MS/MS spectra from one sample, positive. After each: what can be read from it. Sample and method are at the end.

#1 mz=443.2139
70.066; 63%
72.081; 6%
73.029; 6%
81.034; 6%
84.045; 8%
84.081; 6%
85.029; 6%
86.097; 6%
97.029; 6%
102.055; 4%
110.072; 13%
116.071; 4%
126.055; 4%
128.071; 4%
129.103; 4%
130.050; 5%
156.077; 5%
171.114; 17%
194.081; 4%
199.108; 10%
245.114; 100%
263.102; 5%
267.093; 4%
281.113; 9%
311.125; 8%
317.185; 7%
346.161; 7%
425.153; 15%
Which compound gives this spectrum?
Ion C19H31N4O8+, likely [M+H]+ of C19H30N4O8; structure open. Likely class: Polypeptides. (p = 1.00). Retention time: 5.2 min.
Peak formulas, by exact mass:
- m/z 70.066 C4H8N+
- m/z 72.081 C4H10N+
- m/z 73.029 C3H5O2+
- m/z 81.034 C5H5O+
- m/z 84.045 C4H6NO+
- m/z 84.081 C5H10N+
- m/z 85.029 C4H5O2+
- m/z 86.097 C5H12N+
- m/z 97.029 C5H5O2+
- m/z 102.055 C4H8NO2+
- m/z 110.072 C5H8N3+
- m/z 116.071 C5H10NO2+
- m/z 126.055 C6H8NO2+
- m/z 128.071 C6H10NO2+
- m/z 129.103 C6H13N2O+
- m/z 130.050 C5H8NO3+
- m/z 156.077 C6H10N3O2+
- m/z 171.114 C8H15N2O2+
- m/z 194.081 C10H12NO3+
- m/z 199.108 C9H15N2O3+
- m/z 245.114 C10H17N2O5+
- m/z 311.125 C14H19N2O6+

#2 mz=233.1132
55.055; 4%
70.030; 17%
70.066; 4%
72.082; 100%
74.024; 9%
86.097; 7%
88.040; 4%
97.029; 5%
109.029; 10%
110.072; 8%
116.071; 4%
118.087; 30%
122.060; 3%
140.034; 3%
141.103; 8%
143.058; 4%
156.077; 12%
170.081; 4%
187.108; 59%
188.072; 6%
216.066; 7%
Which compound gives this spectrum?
Ion C9H17N2O5+, likely [M+H]+ of C9H16N2O5; structure open. (p = 0.96). Retention time: 5.1 min.
Peak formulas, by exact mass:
- m/z 70.030 C3H4NO+
- m/z 70.066 C4H8N+
- m/z 72.082 C4H10N+
- m/z 74.024 C2H4NO2+
- m/z 86.097 C5H12N+
- m/z 88.040 C3H6NO2+
- m/z 97.029 C5H5O2+
- m/z 109.029 C6H5O2+
- m/z 118.087 C5H12NO2+
- m/z 141.103 C7H13N2O+ (loss of C2H4O4)
- m/z 170.081 C8H12NO3+ (loss of CH5NO2)
- m/z 187.108 C8H15N2O3+ (loss of CH2O2)
Possible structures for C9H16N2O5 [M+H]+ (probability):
- CC(C)C(NC(=O)CC(N)C(=O)O)C(=O)O 0.46
- Aspartyl-Valine, CC(C)C(NC(=O)C(N)CC(=O)O)C(=O)O 0.17
- something else 0.37

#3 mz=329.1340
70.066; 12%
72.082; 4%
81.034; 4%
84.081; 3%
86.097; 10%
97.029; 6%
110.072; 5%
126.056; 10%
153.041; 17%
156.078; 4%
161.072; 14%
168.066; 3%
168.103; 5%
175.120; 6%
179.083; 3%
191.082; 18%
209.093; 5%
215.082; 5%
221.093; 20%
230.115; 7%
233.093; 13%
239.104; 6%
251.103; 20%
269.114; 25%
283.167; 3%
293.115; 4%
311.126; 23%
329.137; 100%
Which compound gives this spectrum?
Tentative composition C14H21N2O7+. (p = 0.72). Retention time: 5.2 min.
Peak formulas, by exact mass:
- m/z 70.066 C4H8N+
- m/z 72.082 C4H10N+
- m/z 81.034 C5H5O+
- m/z 84.081 C5H10N+
- m/z 86.097 C5H12N+
- m/z 97.029 C5H5O2+
- m/z 126.056 C6H8NO2+
- m/z 161.072 C9H9N2O+
- m/z 168.066 C8H10NO3+
- m/z 168.103 C9H14NO2+
- m/z 179.083 C9H11N2O2+
- m/z 191.082 C10H11N2O2+
- m/z 209.093 C10H13N2O3+
- m/z 215.082 C12H11N2O2+
- m/z 221.093 C11H13N2O3+
- m/z 233.093 C12H13N2O3+ (loss of C2H8O4)
- m/z 239.104 C11H15N2O4+ (loss of C3H6O3)
- m/z 251.103 C12H15N2O4+ (loss of C2H6O3)
- m/z 269.114 C12H17N2O5+ (loss of C2H4O2)
- m/z 293.115 C14H17N2O5+ (loss of 2 H2O)
- m/z 311.126 C14H19N2O6+ (loss of H2O)
- m/z 329.137 precursor

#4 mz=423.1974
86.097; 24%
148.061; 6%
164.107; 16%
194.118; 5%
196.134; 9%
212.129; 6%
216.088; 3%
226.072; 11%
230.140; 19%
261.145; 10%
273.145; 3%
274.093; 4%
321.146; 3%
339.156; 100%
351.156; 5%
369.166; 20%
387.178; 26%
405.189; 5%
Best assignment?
Ion C17H31N2O10+, likely [M+H]+ of C17H30N2O10; structure open. Likely class: Carboxylic acids and derivatives. (p = 0.99). Retention time: 5.2 min.
Peak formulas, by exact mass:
- m/z 86.097 C5H12N+
- m/z 148.061 C5H10NO4+
- m/z 164.107 C10H14NO+
- m/z 194.118 C11H16NO2+
- m/z 196.134 C11H18NO2+
- m/z 212.129 C11H18NO3+
- m/z 226.072 C10H12NO5+
- m/z 230.140 C11H20NO4+
- m/z 261.145 C11H21N2O5+
- m/z 274.093 C11H16NO7+
- m/z 339.156 C16H23N2O6+ (loss of CH8O4)
- m/z 351.156 C17H23N2O6+ (loss of H8O4)
- m/z 369.166 C17H25N2O7+ (loss of 3 H2O)
- m/z 387.178 C17H27N2O8+ (loss of 2 H2O)
- m/z 405.189 C17H29N2O9+ (loss of H2O)
Possible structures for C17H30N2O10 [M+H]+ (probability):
- CC(C)CC(NCC(=O)C(O)C(O)C(O)CO)C(=O)NC(CCC(=O)O)C(=O)O (in silico) 0.14
- N-Fructosyl isoleucylglutamate, CCC(C)C(NCC1(O)OCC(O)C(O)C1O)C(=O)NC(CCC(=O)O)C(=O)O 0.05
- CCC(C)C(NCC(=O)C(O)C(O)C(O)CO)C(=O)NC(CCC(=O)O)C(=O)O (in silico) 0.03
- something else 0.78

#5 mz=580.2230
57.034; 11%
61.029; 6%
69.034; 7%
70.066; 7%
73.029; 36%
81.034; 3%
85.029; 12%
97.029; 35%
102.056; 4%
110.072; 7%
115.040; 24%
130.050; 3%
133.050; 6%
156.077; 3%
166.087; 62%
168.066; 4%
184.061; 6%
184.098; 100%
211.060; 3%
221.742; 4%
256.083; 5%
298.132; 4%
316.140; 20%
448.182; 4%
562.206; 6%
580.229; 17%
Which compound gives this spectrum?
Tentative composition C24H38NO15+. (p = 0.51). Retention time: 5.0 min.
Peak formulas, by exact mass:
- m/z 57.034 C3H5O+
- m/z 61.029 C2H5O2+
- m/z 69.034 C4H5O+
- m/z 70.066 C4H8N+
- m/z 73.029 C3H5O2+
- m/z 85.029 C4H5O2+
- m/z 97.029 C5H5O2+
- m/z 102.056 C4H8NO2+
- m/z 115.040 C5H7O3+
- m/z 133.050 C5H9O4+
- m/z 166.087 C9H12NO2+
- m/z 184.061 C8H10NO4+
- m/z 184.098 C9H14NO3+
- m/z 256.083 C11H14NO6+
- m/z 316.140 C14H22NO7+
- m/z 448.182 C19H30NO11+
- m/z 580.229 precursor

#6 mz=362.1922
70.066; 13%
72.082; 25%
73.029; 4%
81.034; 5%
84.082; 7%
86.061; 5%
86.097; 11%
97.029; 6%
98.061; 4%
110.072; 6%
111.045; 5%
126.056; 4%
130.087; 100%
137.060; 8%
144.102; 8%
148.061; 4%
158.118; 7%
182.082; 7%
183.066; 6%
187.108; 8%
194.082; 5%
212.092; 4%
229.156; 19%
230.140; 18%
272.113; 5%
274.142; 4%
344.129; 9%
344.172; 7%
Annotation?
Tentative composition C15H28N3O7+. (p = 0.82). Retention time: 5.2 min.
Peak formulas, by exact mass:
- m/z 70.066 C4H8N+
- m/z 72.082 C4H10N+
- m/z 73.029 C3H5O2+
- m/z 81.034 C5H5O+
- m/z 84.082 C5H10N+
- m/z 86.061 C4H8NO+
- m/z 86.097 C5H12N+
- m/z 97.029 C5H5O2+
- m/z 98.061 C5H8NO+
- m/z 110.072 C5H8N3+
- m/z 111.045 C6H7O2+
- m/z 130.087 C6H12NO2+
- m/z 137.060 C8H9O2+
- m/z 144.102 C7H14NO2+
- m/z 158.118 C8H16NO2+
- m/z 182.082 C9H12NO3+
- m/z 183.066 C9H11O4+
- m/z 187.108 C8H15N2O3+
- m/z 194.082 C10H12NO3+
- m/z 212.092 C10H14NO4+
- m/z 229.156 C11H21N2O3+
- m/z 230.140 C11H20NO4+
- m/z 274.142 C11H20N3O5+ (loss of C4H8O2)

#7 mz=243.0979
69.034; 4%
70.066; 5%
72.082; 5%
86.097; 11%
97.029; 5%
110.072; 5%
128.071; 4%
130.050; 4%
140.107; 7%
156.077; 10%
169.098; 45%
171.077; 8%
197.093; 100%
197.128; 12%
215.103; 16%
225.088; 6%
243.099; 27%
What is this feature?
Tentative composition C10H15N2O5+. Likely class: Carboxylic acids and derivatives. (p = 0.82). Retention time: 5.1 min.
Peak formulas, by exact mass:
- m/z 70.066 C4H8N+
- m/z 72.082 C4H10N+
- m/z 86.097 C5H12N+
- m/z 97.029 C5H5O2+
- m/z 128.071 C6H10NO2+
- m/z 130.050 C5H8NO3+
- m/z 140.107 C8H14NO+
- m/z 169.098 C8H13N2O2+ (loss of C2H2O3)
- m/z 171.077 C7H11N2O3+ (loss of C3H4O2)
- m/z 197.093 C9H13N2O3+ (loss of CH2O2)
- m/z 215.103 C9H15N2O4+ (loss of CO)
- m/z 225.088 C10H13N2O4+ (loss of H2O)
- m/z 243.099 precursor

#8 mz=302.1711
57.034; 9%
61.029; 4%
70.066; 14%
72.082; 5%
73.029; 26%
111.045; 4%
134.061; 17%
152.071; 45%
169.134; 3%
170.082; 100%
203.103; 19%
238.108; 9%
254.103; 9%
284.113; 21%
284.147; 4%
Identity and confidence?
Ion C13H24N3O5+, likely [M+H]+ of C13H23N3O5; structure open. (p = 0.97). Retention time: 5.1 min.
Peak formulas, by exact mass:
- m/z 57.034 C3H5O+
- m/z 70.066 C4H8N+
- m/z 72.082 C4H10N+
- m/z 73.029 C3H5O2+
- m/z 134.061 C8H8NO+
- m/z 152.071 C8H10NO2+
- m/z 170.082 C8H12NO3+
- m/z 203.103 C8H15N2O4+ (loss of C5H9NO)
- m/z 238.108 C12H16NO4+ (loss of CH8N2O)

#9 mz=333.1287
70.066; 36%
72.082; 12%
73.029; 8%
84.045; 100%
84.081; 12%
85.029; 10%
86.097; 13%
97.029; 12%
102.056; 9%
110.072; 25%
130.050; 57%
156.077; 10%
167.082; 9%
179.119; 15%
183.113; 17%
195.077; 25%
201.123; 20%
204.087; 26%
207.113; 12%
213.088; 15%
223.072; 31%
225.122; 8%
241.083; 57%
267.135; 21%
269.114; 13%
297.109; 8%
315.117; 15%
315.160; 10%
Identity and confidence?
C13H21N2O8+ fits the precursor and fragments; [M+H]+ of C13H20N2O8. Structure not assigned. Retention time: 5.0 min.
Peak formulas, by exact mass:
- m/z 70.066 C4H8N+
- m/z 72.082 C4H10N+
- m/z 73.029 C3H5O2+
- m/z 84.045 C4H6NO+
- m/z 84.081 C5H10N+
- m/z 85.029 C4H5O2+
- m/z 86.097 C5H12N+
- m/z 97.029 C5H5O2+
- m/z 102.056 C4H8NO2+
- m/z 130.050 C5H8NO3+
- m/z 167.082 C8H11N2O2+
- m/z 179.119 C10H15N2O+
- m/z 183.113 C9H15N2O2+
- m/z 195.077 C9H11N2O3+
- m/z 201.123 C9H17N2O3+
- m/z 204.087 C8H14NO5+
- m/z 207.113 C11H15N2O2+
- m/z 213.088 C9H13N2O4+
- m/z 223.072 C10H11N2O4+
- m/z 241.083 C10H13N2O5+ (loss of C3H8O3)
- m/z 269.114 C12H17N2O5+ (loss of CH2O2 + H2O)
- m/z 297.109 C13H17N2O6+ (loss of 2 H2O)

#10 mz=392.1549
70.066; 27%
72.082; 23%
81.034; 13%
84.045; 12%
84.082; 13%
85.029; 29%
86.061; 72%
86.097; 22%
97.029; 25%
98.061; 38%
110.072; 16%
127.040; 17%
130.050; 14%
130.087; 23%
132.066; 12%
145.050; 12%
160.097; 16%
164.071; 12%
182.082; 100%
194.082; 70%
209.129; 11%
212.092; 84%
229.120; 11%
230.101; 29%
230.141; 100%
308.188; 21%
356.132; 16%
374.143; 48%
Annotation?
Tentative composition C16H26NO10+. (p = 0.84). Retention time: 5.1 min.
Peak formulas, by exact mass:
- m/z 70.066 C4H8N+
- m/z 72.082 C4H10N+
- m/z 81.034 C5H5O+
- m/z 84.045 C4H6NO+
- m/z 84.082 C5H10N+
- m/z 85.029 C4H5O2+
- m/z 86.061 C4H8NO+
- m/z 86.097 C5H12N+
- m/z 97.029 C5H5O2+
- m/z 98.061 C5H8NO+
- m/z 127.040 C6H7O3+
- m/z 130.050 C5H8NO3+
- m/z 130.087 C6H12NO2+
- m/z 132.066 C5H10NO3+
- m/z 145.050 C6H9O4+
- m/z 160.097 C7H14NO3+
- m/z 164.071 C9H10NO2+
- m/z 182.082 C9H12NO3+
- m/z 194.082 C10H12NO3+
- m/z 212.092 C10H14NO4+
- m/z 230.141 C11H20NO4+

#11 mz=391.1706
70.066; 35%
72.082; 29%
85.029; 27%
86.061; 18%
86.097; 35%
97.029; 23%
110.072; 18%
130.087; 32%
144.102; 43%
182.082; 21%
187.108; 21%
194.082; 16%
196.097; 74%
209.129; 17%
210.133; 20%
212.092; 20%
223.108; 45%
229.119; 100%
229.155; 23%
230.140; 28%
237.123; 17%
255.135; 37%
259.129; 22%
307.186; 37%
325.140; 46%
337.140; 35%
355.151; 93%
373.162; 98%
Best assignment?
Ion C16H27N2O9+, likely [M+H]+ of C16H26N2O9; structure open. (p = 0.83). Retention time: 5.0 min.
Peak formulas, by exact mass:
- m/z 70.066 C4H8N+
- m/z 72.082 C4H10N+
- m/z 85.029 C4H5O2+
- m/z 86.061 C4H8NO+
- m/z 86.097 C5H12N+
- m/z 97.029 C5H5O2+
- m/z 130.087 C6H12NO2+
- m/z 144.102 C7H14NO2+
- m/z 182.082 C9H12NO3+
- m/z 187.108 C8H15N2O3+
- m/z 194.082 C10H12NO3+
- m/z 196.097 C10H14NO3+
- m/z 209.129 C11H17N2O2+
- m/z 212.092 C10H14NO4+
- m/z 223.108 C11H15N2O3+
- m/z 229.119 C10H17N2O4+
- m/z 229.155 C11H21N2O3+
- m/z 230.140 C11H20NO4+
- m/z 237.123 C12H17N2O3+
- m/z 255.135 C12H19N2O4+
- m/z 259.129 C11H19N2O5+
- m/z 325.140 C15H21N2O6+ (loss of CH6O3)
- m/z 355.151 C16H23N2O7+ (loss of 2 H2O)
- m/z 373.162 C16H25N2O8+ (loss of H2O)

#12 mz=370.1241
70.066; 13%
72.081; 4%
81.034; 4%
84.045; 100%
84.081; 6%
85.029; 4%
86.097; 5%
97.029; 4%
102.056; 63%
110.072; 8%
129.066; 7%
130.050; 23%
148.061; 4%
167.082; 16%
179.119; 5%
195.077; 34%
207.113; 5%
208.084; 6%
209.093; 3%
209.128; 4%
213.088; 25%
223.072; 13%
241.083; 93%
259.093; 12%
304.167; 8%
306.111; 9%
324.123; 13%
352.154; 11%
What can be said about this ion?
Ion formula C15H20N3O8+; adduct and structure open. (p = 0.97). Retention time: 5.1 min.
Peak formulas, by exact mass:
- m/z 70.066 C4H8N+
- m/z 84.045 C4H6NO+
- m/z 84.081 C5H10N+
- m/z 85.029 C4H5O2+
- m/z 86.097 C5H12N+
- m/z 97.029 C5H5O2+
- m/z 102.056 C4H8NO2+
- m/z 110.072 C5H8N3+
- m/z 129.066 C5H9N2O2+
- m/z 130.050 C5H8NO3+
- m/z 148.061 C5H10NO4+
- m/z 167.082 C8H11N2O2+
- m/z 179.119 C10H15N2O+
- m/z 195.077 C9H11N2O3+
- m/z 207.113 C11H15N2O2+
- m/z 213.088 C9H13N2O4+
- m/z 223.072 C10H11N2O4+
- m/z 241.083 C10H13N2O5+
- m/z 259.093 C10H15N2O6+
- m/z 306.111 C14H16N3O5+ (loss of CH2O2 + H2O)

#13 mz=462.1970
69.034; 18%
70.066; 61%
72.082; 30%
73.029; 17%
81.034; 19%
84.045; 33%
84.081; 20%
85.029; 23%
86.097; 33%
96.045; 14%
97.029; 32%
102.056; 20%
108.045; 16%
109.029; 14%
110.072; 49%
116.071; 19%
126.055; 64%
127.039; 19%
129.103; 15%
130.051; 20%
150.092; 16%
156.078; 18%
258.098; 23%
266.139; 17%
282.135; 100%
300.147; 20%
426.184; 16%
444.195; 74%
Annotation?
Ion C20H32NO11+, likely [M+H]+ of C20H31NO11; structure open. (p = 0.90). Retention time: 5.2 min.
Peak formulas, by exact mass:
- m/z 69.034 C4H5O+
- m/z 70.066 C4H8N+
- m/z 72.082 C4H10N+
- m/z 73.029 C3H5O2+
- m/z 81.034 C5H5O+
- m/z 84.045 C4H6NO+
- m/z 84.081 C5H10N+
- m/z 85.029 C4H5O2+
- m/z 86.097 C5H12N+
- m/z 96.045 C5H6NO+
- m/z 97.029 C5H5O2+
- m/z 102.056 C4H8NO2+
- m/z 108.045 C6H6NO+
- m/z 109.029 C6H5O2+
- m/z 116.071 C5H10NO2+
- m/z 126.055 C6H8NO2+
- m/z 127.039 C6H7O3+
- m/z 130.051 C5H8NO3+
- m/z 150.092 C9H12NO+
- m/z 258.098 C11H16NO6+
- m/z 266.139 C14H20NO4+
- m/z 282.135 C14H20NO5+

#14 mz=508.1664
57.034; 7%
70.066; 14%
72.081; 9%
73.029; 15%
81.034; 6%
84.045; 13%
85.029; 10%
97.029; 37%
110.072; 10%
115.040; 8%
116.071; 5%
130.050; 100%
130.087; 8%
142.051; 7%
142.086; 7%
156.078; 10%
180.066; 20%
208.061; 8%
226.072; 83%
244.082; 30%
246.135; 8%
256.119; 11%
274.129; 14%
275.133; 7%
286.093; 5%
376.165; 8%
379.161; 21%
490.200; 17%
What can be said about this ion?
Ion formula C20H30NO14+; adduct and structure open. (p = 0.96). Retention time: 5.1 min.
Peak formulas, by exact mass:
- m/z 57.034 C3H5O+
- m/z 70.066 C4H8N+
- m/z 72.081 C4H10N+
- m/z 73.029 C3H5O2+
- m/z 81.034 C5H5O+
- m/z 84.045 C4H6NO+
- m/z 85.029 C4H5O2+
- m/z 97.029 C5H5O2+
- m/z 115.040 C5H7O3+
- m/z 116.071 C5H10NO2+
- m/z 130.050 C5H8NO3+
- m/z 130.087 C6H12NO2+
- m/z 142.051 C6H8NO3+
- m/z 142.086 C7H12NO2+
- m/z 180.066 C9H10NO3+
- m/z 208.061 C10H10NO4+
- m/z 226.072 C10H12NO5+
- m/z 244.082 C10H14NO6+
- m/z 246.135 C11H20NO5+
- m/z 256.119 C12H18NO5+
- m/z 274.129 C12H20NO6+
- m/z 286.093 C12H16NO7+
- m/z 379.161 C16H27O10+

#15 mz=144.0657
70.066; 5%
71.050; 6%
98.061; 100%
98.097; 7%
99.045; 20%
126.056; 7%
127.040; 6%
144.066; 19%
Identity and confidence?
Ion formula C6H10NO3+; adduct and structure open. (p = 1.00). Retention time: 5.2 min.
Peak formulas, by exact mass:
- m/z 70.066 C4H8N+ (loss of C2H2O3)
- m/z 71.050 C4H7O+ (loss of C2H3NO2)
- m/z 98.061 C5H8NO+ (loss of CH2O2)
- m/z 99.045 C5H7O2+ (loss of CH3NO)
- m/z 126.056 C6H8NO2+ (loss of H2O)
- m/z 127.040 C6H7O3+ (loss of NH3)
- m/z 144.066 precursor

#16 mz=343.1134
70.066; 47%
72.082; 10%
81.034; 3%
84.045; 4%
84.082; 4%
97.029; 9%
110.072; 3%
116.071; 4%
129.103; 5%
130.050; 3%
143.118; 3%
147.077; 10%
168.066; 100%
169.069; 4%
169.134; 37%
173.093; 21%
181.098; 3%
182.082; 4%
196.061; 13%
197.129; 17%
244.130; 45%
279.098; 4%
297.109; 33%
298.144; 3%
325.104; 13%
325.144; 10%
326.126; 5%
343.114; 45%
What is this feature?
Ion C14H19N2O8+, likely [M+H]+ of C14H18N2O8; structure open. Likely class: Carboxylic acids and derivatives. (p = 0.95). Retention time: 5.1 min.
Peak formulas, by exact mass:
- m/z 70.066 C4H8N+
- m/z 72.082 C4H10N+
- m/z 97.029 C5H5O2+
- m/z 116.071 C5H10NO2+
- m/z 129.103 C6H13N2O+
- m/z 147.077 C5H11N2O3+
- m/z 168.066 C8H10NO3+
- m/z 173.093 C7H13N2O3+
- m/z 182.082 C9H12NO3+
- m/z 196.061 C9H10NO4+
- m/z 197.129 C10H17N2O2+
- m/z 297.109 C13H17N2O6+ (loss of CH2O2)
- m/z 325.104 C14H17N2O7+ (loss of H2O)
- m/z 343.114 precursor

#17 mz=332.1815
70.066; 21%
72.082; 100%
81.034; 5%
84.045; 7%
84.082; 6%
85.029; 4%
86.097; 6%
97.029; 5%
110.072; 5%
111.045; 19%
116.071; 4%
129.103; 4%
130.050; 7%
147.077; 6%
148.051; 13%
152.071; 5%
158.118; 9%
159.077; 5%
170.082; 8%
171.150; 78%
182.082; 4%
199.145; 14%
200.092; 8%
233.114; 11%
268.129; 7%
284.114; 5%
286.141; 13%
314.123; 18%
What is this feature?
Ion C14H26N3O6+, likely [M+H]+ of C14H25N3O6; structure open. (p = 1.00). Retention time: 5.1 min.
Peak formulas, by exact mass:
- m/z 70.066 C4H8N+
- m/z 72.082 C4H10N+
- m/z 81.034 C5H5O+
- m/z 84.045 C4H6NO+
- m/z 84.082 C5H10N+
- m/z 85.029 C4H5O2+
- m/z 86.097 C5H12N+
- m/z 97.029 C5H5O2+
- m/z 110.072 C5H8N3+
- m/z 111.045 C6H7O2+
- m/z 116.071 C5H10NO2+
- m/z 129.103 C6H13N2O+
- m/z 130.050 C5H8NO3+
- m/z 147.077 C5H11N2O3+
- m/z 148.051 C7H6N3O+
- m/z 152.071 C8H10NO2+
- m/z 158.118 C8H16NO2+
- m/z 159.077 C6H11N2O3+
- m/z 170.082 C8H12NO3+
- m/z 171.150 C9H19N2O+
- m/z 199.145 C10H19N2O2+
- m/z 200.092 C9H14NO4+
- m/z 233.114 C9H17N2O5+ (loss of C5H9NO)
- m/z 286.141 C12H20N3O5+ (loss of C2H6O)

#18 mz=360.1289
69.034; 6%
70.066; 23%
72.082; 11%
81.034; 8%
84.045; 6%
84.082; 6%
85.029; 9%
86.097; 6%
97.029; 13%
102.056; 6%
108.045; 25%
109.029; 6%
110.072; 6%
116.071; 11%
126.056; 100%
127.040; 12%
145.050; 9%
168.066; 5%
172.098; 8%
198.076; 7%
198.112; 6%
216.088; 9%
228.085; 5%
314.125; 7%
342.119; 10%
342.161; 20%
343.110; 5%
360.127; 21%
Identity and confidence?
Ion C15H22NO9+, likely [M+H]+ of C15H21NO9; structure open. (p = 0.87). Retention time: 5.2 min.
Peak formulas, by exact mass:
- m/z 69.034 C4H5O+
- m/z 70.066 C4H8N+
- m/z 72.082 C4H10N+
- m/z 81.034 C5H5O+
- m/z 84.045 C4H6NO+
- m/z 84.082 C5H10N+
- m/z 85.029 C4H5O2+
- m/z 86.097 C5H12N+
- m/z 97.029 C5H5O2+
- m/z 102.056 C4H8NO2+
- m/z 108.045 C6H6NO+
- m/z 109.029 C6H5O2+
- m/z 116.071 C5H10NO2+
- m/z 126.056 C6H8NO2+
- m/z 127.040 C6H7O3+
- m/z 145.050 C6H9O4+
- m/z 168.066 C8H10NO3+
- m/z 172.098 C8H14NO3+
- m/z 198.076 C9H12NO4+
- m/z 198.112 C10H16NO3+
- m/z 216.088 C9H14NO5+
- m/z 314.125 C14H20NO7+ (loss of CH2O2)
- m/z 342.119 C15H20NO8+ (loss of H2O)
- m/z 360.127 precursor

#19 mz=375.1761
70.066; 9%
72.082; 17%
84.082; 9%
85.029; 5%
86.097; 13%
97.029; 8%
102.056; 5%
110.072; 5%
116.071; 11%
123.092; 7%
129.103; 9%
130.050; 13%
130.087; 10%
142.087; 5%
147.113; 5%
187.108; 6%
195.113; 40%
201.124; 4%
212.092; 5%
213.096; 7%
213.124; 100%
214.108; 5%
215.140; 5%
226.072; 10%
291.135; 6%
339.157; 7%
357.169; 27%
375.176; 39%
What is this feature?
Ion C16H27N2O8+, likely [M+H]+ of C16H26N2O8; structure open. (p = 0.84). Retention time: 5.1 min.
Peak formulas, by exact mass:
- m/z 70.066 C4H8N+
- m/z 72.082 C4H10N+
- m/z 84.082 C5H10N+
- m/z 85.029 C4H5O2+
- m/z 86.097 C5H12N+
- m/z 97.029 C5H5O2+
- m/z 102.056 C4H8NO2+
- m/z 116.071 C5H10NO2+
- m/z 123.092 C7H11N2+
- m/z 129.103 C6H13N2O+
- m/z 130.050 C5H8NO3+
- m/z 130.087 C6H12NO2+
- m/z 142.087 C7H12NO2+
- m/z 147.113 C6H15N2O2+
- m/z 187.108 C8H15N2O3+
- m/z 195.113 C10H15N2O2+
- m/z 201.124 C9H17N2O3+
- m/z 212.092 C10H14NO4+
- m/z 213.124 C10H17N2O3+
- m/z 214.108 C10H16NO4+
- m/z 215.140 C10H19N2O3+
- m/z 226.072 C10H12NO5+
- m/z 291.135 C15H19N2O4+ (loss of CH8O4)
- m/z 339.157 C16H23N2O6+ (loss of 2 H2O)
- m/z 375.176 precursor

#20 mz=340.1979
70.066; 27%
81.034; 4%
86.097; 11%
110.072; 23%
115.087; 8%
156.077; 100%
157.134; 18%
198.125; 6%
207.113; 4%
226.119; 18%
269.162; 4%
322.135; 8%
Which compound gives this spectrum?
Ion C15H26N5O4+, likely [M+H]+ of C15H25N5O4; structure open. (p = 0.98). Retention time: 5.1 min.
Peak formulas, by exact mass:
- m/z 70.066 C4H8N+
- m/z 81.034 C5H5O+
- m/z 86.097 C5H12N+
- m/z 110.072 C5H8N3+
- m/z 115.087 C5H11N2O+
- m/z 156.077 C6H10N3O2+
- m/z 157.134 C8H17N2O+
- m/z 198.125 C9H16N3O2+
- m/z 226.119 C10H16N3O3+
- m/z 269.162 C12H21N4O3+ (loss of C3H5NO)

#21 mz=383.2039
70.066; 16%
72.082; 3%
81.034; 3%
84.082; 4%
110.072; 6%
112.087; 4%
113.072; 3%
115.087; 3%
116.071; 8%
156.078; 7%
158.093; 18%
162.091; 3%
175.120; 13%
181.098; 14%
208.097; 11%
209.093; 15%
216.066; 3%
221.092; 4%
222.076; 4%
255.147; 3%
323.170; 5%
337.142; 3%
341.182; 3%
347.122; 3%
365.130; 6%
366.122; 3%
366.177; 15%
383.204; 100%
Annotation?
Ion C16H27N6O5+, likely [M+H]+ of C16H26N6O5; structure open. (p = 0.98). Retention time: 5.2 min.
Peak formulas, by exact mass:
- m/z 70.066 C4H8N+
- m/z 72.082 C4H10N+
- m/z 81.034 C5H5O+
- m/z 84.082 C5H10N+
- m/z 110.072 C5H8N3+
- m/z 112.087 C5H10N3+
- m/z 113.072 C5H9N2O+
- m/z 115.087 C5H11N2O+
- m/z 116.071 C5H10NO2+
- m/z 156.078 C6H10N3O2+
- m/z 158.093 C6H12N3O2+
- m/z 162.091 C8H10N4+•
- m/z 175.120 C6H15N4O2+
- m/z 181.098 C9H13N2O2+
- m/z 208.097 C9H12N4O2+•
- m/z 209.093 C10H13N2O3+
- m/z 222.076 C9H10N4O3+•
- m/z 255.147 C11H19N4O3+
- m/z 341.182 C15H25N4O5+ (loss of CH2N2)
- m/z 366.177 C16H24N5O5+ (loss of NH3)
- m/z 383.204 precursor

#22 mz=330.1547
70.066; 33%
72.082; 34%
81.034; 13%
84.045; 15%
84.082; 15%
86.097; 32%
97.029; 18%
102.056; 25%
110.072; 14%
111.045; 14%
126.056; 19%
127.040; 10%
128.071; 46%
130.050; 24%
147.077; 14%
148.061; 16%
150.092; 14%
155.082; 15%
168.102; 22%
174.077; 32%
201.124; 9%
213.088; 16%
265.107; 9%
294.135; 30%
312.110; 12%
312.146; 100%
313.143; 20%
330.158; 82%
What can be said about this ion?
Ion formula C15H24NO7+; adduct and structure open. (p = 0.99). Retention time: 5.1 min.
Peak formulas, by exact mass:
- m/z 70.066 C4H8N+
- m/z 72.082 C4H10N+
- m/z 81.034 C5H5O+
- m/z 84.045 C4H6NO+
- m/z 84.082 C5H10N+
- m/z 86.097 C5H12N+
- m/z 97.029 C5H5O2+
- m/z 102.056 C4H8NO2+
- m/z 111.045 C6H7O2+
- m/z 126.056 C6H8NO2+
- m/z 127.040 C6H7O3+
- m/z 128.071 C6H10NO2+
- m/z 130.050 C5H8NO3+
- m/z 148.061 C5H10NO4+
- m/z 150.092 C9H12NO+
- m/z 168.102 C9H14NO2+
- m/z 174.077 C7H12NO4+
- m/z 265.107 C14H17O5+ (loss of CH7NO2)
- m/z 294.135 C15H20NO5+ (loss of 2 H2O)
- m/z 312.146 C15H22NO6+ (loss of H2O)
- m/z 330.158 precursor

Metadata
Source given for the study: cereal vinegar sediment (food)
MS platform: Q Exactive HF-X
Preparation in this study: 100 mg sediment extracted with 80% methanol containing 2-chlorophenylalanine, bead grinding, ultrasonication, centrifugation, 0.22 um filtration. Vanquish UHPLC, HSS T3 column, Q Exactive HF-X, positive mode, DDA HCD.
Sample: method: positive mode, HSS T3, Q Exactive HF-X; material: cereal vinegar sediment; extract: 80% methanol
Dataset: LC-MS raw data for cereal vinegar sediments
Tags: cereal vinegar sediment, LC-MS
